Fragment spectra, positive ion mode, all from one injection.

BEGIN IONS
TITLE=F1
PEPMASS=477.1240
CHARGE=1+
85.0289 34 C4H5O2+
195.0288 100 C9H7O5+
219.0287 28 C11H7O5+
233.0443 32 C12H9O5+
237.0392 92 C11H9O6+
249.0392 85 C12H9O6+
261.0393 67 C13H9O6+
279.0499 60 C13H11O7+
297.0604 40 C13H13O8+
315.0710 92 C13H15O9+
END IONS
Ion formula C19H25O14+; adduct and structure open. Confidence 0.96. Retention 116 s.

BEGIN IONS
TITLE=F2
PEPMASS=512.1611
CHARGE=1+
85.0290 30 C4H5O2+
97.0288 9 C5H5O2+
127.0391 20 C6H7O3+
145.0496 30 C6H9O4+
153.0184 11 C7H5O4+
163.0594 7 C6H11O5+
171.0288 100 C7H7O5+
195.0289 37 C9H7O5+
279.0507 6 C13H11O7+
315.0710 9 C13H15O9+
END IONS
Ion formula C19H30NO15+; adduct and structure open. Confidence 1.00. Retention 116 s.

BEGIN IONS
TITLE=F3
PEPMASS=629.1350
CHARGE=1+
153.0184 44 C7H5O4+
167.0340 21 C8H7O4+
195.0287 100 C9H7O5+
233.0442 25 C12H9O5+
237.0393 75 C11H9O6+
249.0392 73 C12H9O6+
261.0393 58 C13H9O6+
279.0499 45 C13H11O7+
297.0603 34 C13H13O8+
315.0710 64 C13H15O9+
END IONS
Ion formula C26H29O18+; adduct and structure open. Confidence 0.99. Retention 117 s.

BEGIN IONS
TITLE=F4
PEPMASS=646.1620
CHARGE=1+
195.0288 15 C9H7O5+
237.0392 18 C11H9O6+
249.0392 12 C12H9O6+
261.0393 12 C13H9O6+
267.0500 4 C12H11O7+
279.0498 14 C13H11O7+
297.0602 11 C13H13O8+
315.0708 100 C13H15O9+
END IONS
Ion formula C26H32NO18+; adduct and structure open. Confidence 0.98. Retention 119 s.

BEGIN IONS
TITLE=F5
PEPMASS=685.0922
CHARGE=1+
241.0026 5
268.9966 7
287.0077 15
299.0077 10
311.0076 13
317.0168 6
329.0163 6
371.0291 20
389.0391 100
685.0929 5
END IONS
No annotation. Retention 122 s.

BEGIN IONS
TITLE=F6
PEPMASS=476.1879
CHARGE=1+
116.0710 9 C5H10NO2+
126.0547 13 C6H8NO2+
138.0550 100 C7H8NO2+
144.0656 30 C6H10NO3+
148.0605 84 C5H10NO4+ (*NC(CCC(=O)O)C(=O)O)
168.0656 46 C8H10NO3+
186.0760 36 C8H12NO4+ (*C1C(O)C2COC(O2)C1NC(C)=O)
291.1185 10
301.1389 54 C13H21N2O6+ (*C(C)NC(=O)C(C)OC1C(O)C2COC(O2)C1NC(C)=O)
329.1340 29 C14H21N2O7+ (*C(=O)C(C)NC(=O)C(C)OC1C(O)C2COC(O2)C1NC(C)=O)
END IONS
Neutral formula C19H29N3O11 ([M+H]+); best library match (anNAM)-Ae, SMILES CC(=O)NC1C2OCC(O2)C(O)C1OC(C)C(=O)NC(C)C(=O)NC(CCC(=O)O)C(=O)O. Belongs to Organic acids and derivatives > Carboxylic acids and derivatives. Retention 123 s.

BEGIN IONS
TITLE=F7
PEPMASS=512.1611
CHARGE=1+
85.0290 29 C4H5O2+
97.0287 6 C5H5O2+
127.0391 22 C6H7O3+
145.0495 26 C6H9O4+
153.0182 11 C7H5O4+
163.0599 5 C6H11O5+
171.0288 100 C7H7O5+
195.0288 19 C9H7O5+
315.0698 5 C13H15O9+
END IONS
C19H30NO15+; most likely C19H26O15 as [M+NH4]+. No structure assigned. Confidence 0.99. Retention 137 s.

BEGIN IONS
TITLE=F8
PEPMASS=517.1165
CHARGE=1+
275.0735 2 C9H16NaO8+
337.0532 2 C13H14NaO9+
347.0944 12 C12H20NaO10+
355.0632 41 C13H16NaO10+
499.1063 4 C19H24NaO14+ (H2O lost)
517.1164 100 precursor
END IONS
C19H26NaO15+; most likely C19H26O15 as [M+Na]+. No structure assigned. Confidence 0.96. Retention 137 s.
Candidates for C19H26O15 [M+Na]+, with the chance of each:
1a(2)-O-Galloylsucrose, O=C(OCC1(OC2OC(CO)C(O)C(O)C2O)OC(CO)C(O)C1O)c1cc(O)c(O)c(O)c1 (0.05)
O=C(OC1C(CO)OC(CO)(OC2OC(CO)C(O)C(O)C2O)C1O)c1cc(O)c(O)c(O)c1 (0.05)
2-O-Galloylsucrose, O=C(OC1C(OC2(CO)OC(CO)C(O)C2O)OC(CO)C(O)C1O)c1cc(O)c(O)c(O)c1 (0.03)
something else (0.87)

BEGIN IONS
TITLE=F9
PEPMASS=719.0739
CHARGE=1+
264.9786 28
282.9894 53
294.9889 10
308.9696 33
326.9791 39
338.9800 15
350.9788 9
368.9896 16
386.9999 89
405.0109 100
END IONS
Unknown. Retention 138 s.

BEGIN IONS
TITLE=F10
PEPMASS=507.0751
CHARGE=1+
275.1028 4
319.0414 5 C13H12NaO8+
337.0524 51 C13H14NaO9+
337.2077 9
337.2453 5
388.4692 3
489.0640 11 C20H18NaO13+ (H2O lost)
507.0744 100 precursor
END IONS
C20H20NaO14+; most likely C20H20O14 as [M+Na]+. No structure assigned. Confidence 0.97. Retention 144 s.

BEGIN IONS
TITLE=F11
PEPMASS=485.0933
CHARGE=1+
153.0182 100 C7H5O4+
181.0130 18 C8H5O5+
195.0289 32 C9H7O5+
219.0292 9 C11H7O5+
233.0442 6 C12H9O5+
237.0393 21 C11H9O6+
249.0389 20 C12H9O6+
261.0395 6 C13H9O6+
279.0497 7 C13H11O7+
328.0622 13
END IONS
C20H21O14+; most likely C20H20O14 as [M+H]+. No structure assigned. Confidence 0.92. Retention 145 s.
Candidates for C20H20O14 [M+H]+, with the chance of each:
O=C(C(=O)C(O)(C(=O)c1cc(O)c(O)c(O)c1)C(O)C(O)C(O)CO)c1cc(O)c(O)c(O)c1 (0.08)
O=C(C(=O)C(O)C(O)(C(=O)c1cc(O)c(O)c(O)c1)C(O)C(O)CO)c1cc(O)c(O)c(O)c1 (0.07)
O=C(c1cc(O)c(O)c(O)c1)C1(O)C(O)OC(CO)C(O)C1(O)C(=O)c1cc(O)c(O)c(O)c1 (0.05)
O=C(C(=O)C(O)C(O)C(O)C(O)C(O)C(=O)c1cc(O)c(O)c(O)c1)c1cc(O)c(O)c(O)c1 (0.05)
something else (0.75)

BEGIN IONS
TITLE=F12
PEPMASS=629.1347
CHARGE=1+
167.0338 26 C8H7O4+
195.0289 100 C9H7O5+
219.0292 30 C11H7O5+
233.0443 35 C12H9O5+
237.0393 88 C11H9O6+
249.0395 92 C12H9O6+
261.0393 73 C13H9O6+
279.0500 67 C13H11O7+
297.0604 32 C13H13O8+
315.0711 86 C13H15O9+
END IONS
Ion formula C26H29O18+; adduct and structure open. Confidence 0.99. Retention 151 s.

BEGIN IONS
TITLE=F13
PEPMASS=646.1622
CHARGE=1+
195.0289 14 C9H7O5+
233.0445 4 C12H9O5+
237.0394 16 C11H9O6+
249.0392 13 C12H9O6+
261.0393 11 C13H9O6+
267.0497 4 C12H11O7+
279.0500 14 C13H11O7+
297.0605 12 C13H13O8+
315.0709 100 C13H15O9+
END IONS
Ion formula C26H32NO18+; adduct and structure open. Confidence 0.98. Retention 153 s.

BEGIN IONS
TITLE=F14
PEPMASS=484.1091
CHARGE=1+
153.0182 100 C7H5O4+
209.0448 6 C10H9O5+
219.0290 23 C11H7O5+
233.0449 6 C12H9O5+
237.0393 23 C11H9O6+
249.0397 34 C12H9O6+
267.0511 7 C12H11O7+
297.0621 11 C13H13O8+
337.2387 8
467.0814 6 C20H19O13+ (NH3 lost)
END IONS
C20H22NO13+; most likely C20H18O13 as [M+NH4]+. No structure assigned. Confidence 0.94. Retention 224 s.
Candidates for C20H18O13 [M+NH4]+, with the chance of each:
O=C(OC1C(O)C(CO)OC2c3c(cc(O)c(O)c3O)C(=O)OC21)c1cc(O)c(O)c(O)c1 (0.50)
O=C(OC1C(CO)OC2c3c(cc(O)c(O)c3O)C(=O)OC2C1O)c1cc(O)c(O)c(O)c1 (in silico) (0.03)
something else (0.47)

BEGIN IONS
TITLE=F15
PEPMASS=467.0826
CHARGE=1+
153.0182 100 C7H5O4+
195.0292 6 C9H7O5+
219.0289 14 C11H7O5+
233.0445 7 C12H9O5+
237.0393 10 C11H9O6+
249.0391 15 C12H9O6+
261.0392 8 C13H9O6+
297.0606 4 C13H13O8+
END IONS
Ion formula C20H19O13+; adduct and structure open. Confidence 1.00. Retention 225 s.

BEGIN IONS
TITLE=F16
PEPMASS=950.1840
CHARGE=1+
153.0182 100 C7H5O4+
195.0290 10 C9H7O5+
213.0389 6 C9H9O6+
237.0391 4 C11H9O6+
261.0392 9 C13H9O6+
279.0494 10 C13H11O7+
467.0824 52 C20H19O13+
END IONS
Ion formula C40H40NO26+; adduct and structure open. This ion alone may not settle the call. Confidence 0.91. Retention 232 s.

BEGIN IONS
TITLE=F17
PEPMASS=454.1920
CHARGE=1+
123.0808 16 C8H11O+
141.0181 6 C6H5O4+
141.0910 4 C8H13O2+
151.0753 84 C9H11O2+
169.0859 33 C9H13O3+
187.0965 42 C9H15O4+
225.1122 31 C12H17O4+
243.1227 100 C12H19O5+
261.1334 6 C12H21O6+
419.1552 5 C18H27O11+ (H2O + NH3 lost)
END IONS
C18H32NO12+; most likely C18H28O12 as [M+NH4]+. No structure assigned. Confidence 0.99. Retention 248 s.

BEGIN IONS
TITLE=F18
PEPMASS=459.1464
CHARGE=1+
139.0390 100 C7H7O3+
151.0389 15 C8H7O3+
153.0182 18 C7H5O4+
181.0497 4 C9H9O4+
283.1149 6 C12H20NaO6+
289.0703 9 C15H13O6+
307.0809 4 C15H15O7+
459.1470 65 precursor
END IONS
C18H28NaO12+; most likely C18H28O12 as [M+Na]+. No structure assigned. This ion alone may not settle the call. Confidence 0.91. Retention 249 s.

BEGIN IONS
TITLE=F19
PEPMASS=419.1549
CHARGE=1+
81.0705 12 C6H9+
85.0290 15 C4H5O2+
95.0859 15 C7H11+
123.0806 61 C8H11O+
141.0180 12 C6H5O4+
151.0755 100 C9H11O2+
169.0860 22 C9H13O3+
187.0970 10 C9H15O4+
243.1224 35 C12H19O5+
419.1541 12 precursor
END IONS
Tentative composition C18H27O11+. Confidence 0.76. Retention 249 s.

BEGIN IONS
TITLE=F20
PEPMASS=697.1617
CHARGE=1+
85.0290 20 C4H5O2+
97.0289 6 C5H5O2+
105.0185 13
109.0287 9 C6H5O2+
127.0391 23 C6H7O3+
145.0494 11 C6H9O4+
159.0287 7 C6H7O5+
231.0497 6 C9H11O7+
287.0549 100 C15H11O6+
END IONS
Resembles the [M+H]+ spectrum of kaempferol-3-O-hexoxyl-hexoside (O=c1c(OC2OC(COC3OC(CO)C(O)C(O)C3O)C(O)C(O)C2O)c(-c2ccc(O)cc2)oc2cc(O)cc(O)c12, m/z 611.1607); the precursor differs by +C3H2O3. 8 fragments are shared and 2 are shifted. So [M+H]+ of C30H32O19. Likely change: a malonyl group added. The formula is firmer than the structure. Retention 270 s.

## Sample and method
Sample origin: Ardisia crenata
Instrument: Orbitrap Fusion
Setting: botanical garden, adult live plants
Material: leaf
Study: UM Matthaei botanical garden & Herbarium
